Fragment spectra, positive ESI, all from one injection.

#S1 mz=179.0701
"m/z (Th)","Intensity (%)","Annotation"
"91.0541","12","C7H7+ benzyl/tropylium"
"105.0697","17","C8H9+ loss of C2H2O3"
"119.0490","33","C8H7O+ loss of C2H4O2"
"133.0646","22","C9H9O+ loss of CH2O2"
"146.0360","6",""
"147.0438","100","C9H7O2+ coumaroyl acylium"
"161.0595","62","C10H9O2+ loss of H2O"
"179.0700","59","C10H11O3+ (precursor)"
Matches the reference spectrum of Coniferyl aldehyde. Formula C10H10O3, ion [M+H]+, structure COc1cc(C=CC=O)ccc1O. Observed at 3.0 min.

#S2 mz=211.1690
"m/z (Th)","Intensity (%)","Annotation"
"81.0699","15","C6H9+"
"83.0491","11","C5H7O+"
"83.0855","8","C6H11+"
"93.0697","11","C7H9+"
"95.0854","32","C7H11+"
"99.0804","4","C6H11O+"
"105.0697","7","C8H9+"
"107.0853","21","C8H11+"
"109.0647","14","C7H9O+"
"109.1010","100","C8H13+"
"111.0802","4","C7H11O+"
"119.0853","26",""
"121.1010","12","C9H13+ loss of C4H10O2"
"123.0802","15","C8H11O+ loss of C5H12O"
"123.1165","11","C9H15+ loss of C4H8O2"
"133.1009","22","C10H13+ loss of C3H10O2"
"135.1165","81","C10H15+ loss of C3H8O2"
"137.0958","19","C9H13O+ loss of C4H10O"
"149.1323","8","C11H17+ loss of C2H6O2"
"151.1116","12","C10H15O+ loss of C3H8O"
"151.1479","16","C11H19+ loss of C2H4O2"
"175.1478","27","C13H19+ loss of 2 H2O"
"193.1584","23","C13H21O+ loss of H2O"
The ion is C13H23O2+. Observed at 3.1 min.

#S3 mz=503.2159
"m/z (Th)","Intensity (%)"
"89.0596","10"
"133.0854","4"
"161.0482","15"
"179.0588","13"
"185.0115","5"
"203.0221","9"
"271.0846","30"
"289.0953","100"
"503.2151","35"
Unassigned. Observed at 3.1 min.

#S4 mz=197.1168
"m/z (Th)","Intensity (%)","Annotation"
"79.0543","9","C6H7+"
"81.0699","13","C6H9+"
"83.0491","33","C5H7O+"
"91.0541","12","C7H7+"
"93.0697","11","C7H9+"
"95.0490","50","C6H7O+"
"95.0853","7","C7H11+"
"97.0646","5","C6H9O+"
"99.0439","13","C5H7O2+ loss of C6H10O"
"101.0596","19","C5H9O2+ loss of C6H8O"
"105.0697","30","C8H9+ loss of C3H8O3"
"107.0854","15","C8H11+ loss of C3H6O3"
"109.0646","10","C7H9O+ loss of C4H8O2"
"109.1010","8","C8H13+ loss of C3H4O3"
"111.0439","63","C6H7O2+ loss of C5H10O"
"119.0853","31","C9H11+ loss of C2H6O3"
"123.0802","13","C8H11O+ loss of C3H6O2"
"123.1166","7","C9H15+ loss of C2H2O3"
"129.0543","17","C6H9O3+ loss of C5H8"
"133.1009","78","C10H13+ loss of CH2O2 + H2O"
"135.0802","90","C9H11O+ loss of C2H6O2"
"137.0958","42","C9H13O+ loss of C2H4O2"
"143.0853","7","C11H11+ loss of 3 H2O"
"151.1115","70","C10H15O+ loss of CH2O2"
"161.0958","33","C11H13O+ loss of 2 H2O"
"179.1063","100","C11H15O2+ loss of H2O"
"197.1168","67","C11H17O3+ (precursor)"
The ion is C11H17O3+. Observed at 3.1 min.

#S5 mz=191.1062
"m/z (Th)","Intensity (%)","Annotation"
"81.0700","7","C6H9+"
"83.0491","5","C5H7O+"
"91.0540","7","C7H7+"
"93.0698","6","C7H9+ loss of C5H6O2"
"95.0490","4","C6H7O+ loss of C6H8O"
"105.0697","31","C8H9+ loss of C4H6O2"
"107.0854","9","C8H11+ loss of C4H4O2"
"109.0646","95","C7H9O+ loss of C5H6O"
"109.1012","4","C8H13+ loss of C4H2O2"
"117.0696","7","C9H9+ loss of C3H6O2"
"119.0853","15","C9H11+ loss of C3H4O2"
"121.0645","5","C8H9O+ loss of C4H6O"
"121.1010","7","C9H13+ loss of C3H2O2"
"131.0853","26","C10H11+ loss of C2H4O2"
"133.1009","21","C10H13+ loss of C2H2O2"
"135.0800","7","C9H11O+ loss of C3H4O"
"145.1009","97","C11H13+ loss of CH2O2"
"147.0800","4","C10H11O+ loss of C2H4O"
"147.1165","17","C11H15+ loss of CO2"
"149.0958","14","C10H13O+ loss of C2H2O"
"149.1322","5",""
"163.1116","12","C11H15O+ loss of CO"
"173.0959","19","C12H13O+ loss of H2O"
"173.1323","14",""
"191.1062","100","C12H15O2+ (precursor)"
The ion is C12H15O2+. Observed at 3.2 min.

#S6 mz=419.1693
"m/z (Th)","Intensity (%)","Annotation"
"81.0334","9",""
"107.0490","12",""
"145.0646","22","C10H9O+"
"159.0804","11","C11H11O+"
"161.0595","6","C10H9O2+"
"167.0700","67","C9H11O3+"
"173.0596","56","C11H9O2+"
"181.0496","9",""
"183.0652","6",""
"187.0749","13","C12H11O2+"
"190.0621","15","C11H10O3+•"
"203.0695","8","C12H11O3+"
"205.0857","51","C12H13O3+"
"217.0857","51","C13H13O3+"
"218.0927","7",""
"219.1009","18",""
"231.1012","13",""
"235.0961","6","C13H15O4+"
"247.0968","11",""
"269.0801","8","C16H13O4+"
"271.0960","7",""
"315.0858","84","C17H15O6+"
"330.1093","100","C18H18O6+•"
"343.1162","11",""
"351.1221","10","C21H19O5+ loss of CH8O3"
"369.1332","7",""
"383.1473","12","C22H23O6+ loss of 2 H2O"
"401.1580","18",""
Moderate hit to syringaresinol, COc1cc(C2OCC3C(c4cc(OC)c(O)c(OC)c4)OCC23)cc(OC)c1O; C22H26O8 as [M+H]+. The formula is firmer than the structure. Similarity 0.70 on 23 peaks. Observed at 3.1 min.

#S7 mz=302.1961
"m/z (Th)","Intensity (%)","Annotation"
"85.0283","11","C4H5O2+"
"93.0699","5","C7H9+"
"99.0441","15","C5H7O2+"
"101.0593","6","C5H9O2+"
"107.0854","6","C8H11+"
"111.0804","7","C7H11O+"
"121.1011","5","C9H13+"
"123.0804","10","C8H11O+"
"125.0596","7","C7H9O2+"
"127.0748","5","C7H11O2+"
"135.0797","5","C9H11O+"
"141.0911","5","C8H13O2+"
"149.0959","11","C10H13O+"
"163.1116","6","C11H15O+"
"167.1063","22","C10H15O2+"
"173.0958","5","C12H13O+"
"182.0685","5",""
"185.1170","5","C10H17O3+"
"189.1265","9","C13H17O+"
"191.1059","15","C12H15O2+"
"203.1429","5","C14H19O+ loss of CH9NO4"
"207.1377","10","C13H19O2+ loss of C2H9NO3"
"209.1169","100","C12H17O3+ loss of C3H11NO2"
"213.1259","7",""
"213.1468","5",""
"231.1375","13","C15H19O2+ loss of H9NO3"
"249.1485","49","C15H21O3+ loss of 2 H2O + NH3"
"267.1588","62","C15H23O4+ loss of H2O + NH3"
The ion is C15H28NO5+. Observed at 3.2 min.

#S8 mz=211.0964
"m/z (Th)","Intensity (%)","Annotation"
"81.0700","38","C6H9+"
"93.0697","52","C7H9+"
"95.0489","35","C6H7O+"
"95.0854","66","C7H11+"
"97.0649","21","C6H9O+"
"99.0439","100","C5H7O2+"
"105.0697","36","C8H9+"
"107.0854","66","C8H11+"
"109.0648","50","C7H9O+"
"109.1011","89","C8H13+"
"119.0853","47","C9H11+ loss of C2H4O4"
"121.1009","25","C9H13+ loss of C2H2O4"
"123.0439","23","C7H7O2+ loss of C4H8O2"
"123.0804","46","C8H11O+ loss of C3H4O3"
"125.0960","52","C8H13O+ loss of C3H2O3"
"133.1009","56","C10H13+ loss of CH2O4"
"135.0806","30","C9H11O+ loss of C2H4O3"
"135.1166","79",""
"137.0592","21","C8H9O2+ loss of C3H6O2"
"137.0959","43","C9H13O+ loss of C2H2O3"
"151.1120","38",""
"153.0908","60","C9H13O2+ loss of C2H2O2"
"167.0699","38","C9H11O3+ loss of C2H4O"
"175.1117","34",""
"175.1485","30",""
"193.1225","48",""
"193.1577","23",""
"211.0963","95","C11H15O4+ (precursor)"
The ion is C11H15O4+. Observed at 3.0 min.

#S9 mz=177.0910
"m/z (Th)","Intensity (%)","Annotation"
"79.0543","1","C6H7+ loss of C5H6O2"
"91.0542","3","C7H7+ loss of C4H6O2"
"93.0698","3","C7H9+ loss of C4H4O2"
"95.0854","1","C7H11+ loss of C4H2O2"
"103.0542","2","C8H7+ loss of C3H6O2"
"105.0699","2","C8H9+ loss of C3H4O2"
"106.0411","1","C7H6O+•"
"107.0490","1","C7H7O+ loss of C4H6O"
"107.0854","4","C8H11+ loss of C3H2O2"
"117.0334","2","C8H5O+ loss of C3H8O"
"117.0697","6","C9H9+ loss of C2H4O2"
"119.0855","3","C9H11+ loss of C2H2O2"
"121.0647","4","C8H9O+ loss of C3H4O"
"121.1010","3","C9H13+ loss of C2O2"
"131.0491","1","C9H7O+ loss of C2H6O"
"131.0854","6","C10H11+ loss of CH2O2"
"133.1009","3","C10H13+ loss of CO2"
"135.0802","3","C9H11O+ loss of C2H2O"
"135.1167","3",""
"145.0282","4",""
"145.0648","1","C10H9O+ loss of CH4O"
"149.0596","5","C9H9O2+ loss of C2H4"
"149.0960","4","C10H13O+ loss of CO"
"149.1326","1",""
"159.0805","3","C11H11O+ loss of H2O"
"159.1167","6",""
"162.0674","5","C10H10O2+•"
"177.0908","100","C11H13O2+ (precursor)"
The ion is C11H13O2+. Observed at 3.1 min.

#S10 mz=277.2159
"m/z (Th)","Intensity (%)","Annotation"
"81.0698","28","C6H9+"
"93.0697","48","C7H9+"
"95.0854","56","C7H11+"
"99.0439","24","C5H7O2+"
"105.0697","35","C8H9+"
"107.0853","79","C8H11+"
"109.0647","47","C7H9O+"
"109.1011","45","C8H13+"
"119.0853","34","C9H11+"
"121.1011","61","C9H13+"
"123.0803","31","C8H11O+"
"131.0853","32","C10H11+"
"133.1010","84","C10H13+"
"135.0801","45","C9H11O+"
"137.0961","22","C9H13O+"
"145.1008","41","C11H13+"
"147.1166","30","C11H15+"
"149.0957","27","C10H13O+"
"149.1323","100","C11H17+"
"157.1010","26",""
"159.1167","46","C12H15+"
"173.1323","78","C13H17+"
"199.1476","27","C15H19+ loss of C3H10O2"
"201.1634","60","C15H21+ loss of C3H8O2"
"241.1954","22","C18H25+ loss of 2 H2O"
"259.1688","23",""
"259.2045","38","C18H27O+ loss of H2O"
"277.2159","58","C18H29O2+ (precursor)"
The ion is C18H29O2+. Observed at 3.2 min.

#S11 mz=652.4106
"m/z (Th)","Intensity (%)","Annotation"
"87.0441","15","C4H7O2+"
"89.0597","100","C4H9O2+"
"133.0858","46","C6H13O3+"
"177.1119","10","C8H17O4+"
Formula C28H58O15, ion [M+NH4]+. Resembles HO-PEG14-OH (C(COCCOCCOCCOCCO)OCCOCCOCCOCCOCCOCCOCCOCCOCCO) but not peak for peak; possibly an isomer. Observed at 3.0 min.

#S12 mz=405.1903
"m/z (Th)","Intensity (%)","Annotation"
"107.0489","5","C7H7O+"
"131.0489","7","C9H7O+"
"133.0646","5","C9H9O+"
"161.0594","10","C10H9O2+"
"163.0751","17","C10H11O2+"
"167.0700","100","C9H11O3+"
"181.0855","5","C10H13O3+"
"193.0856","23","C11H13O3+"
"355.1533","4","C21H23O5+ loss of CH6O2"
"405.1888","7","C22H29O7+ (precursor)"
The ion is C22H29O7+. Observed at 3.1 min.

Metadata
Study organism: Homo sapiens
Mass spectrometer: Q Exactive
This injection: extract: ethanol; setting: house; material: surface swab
Title: Homechem LCMS data
Repository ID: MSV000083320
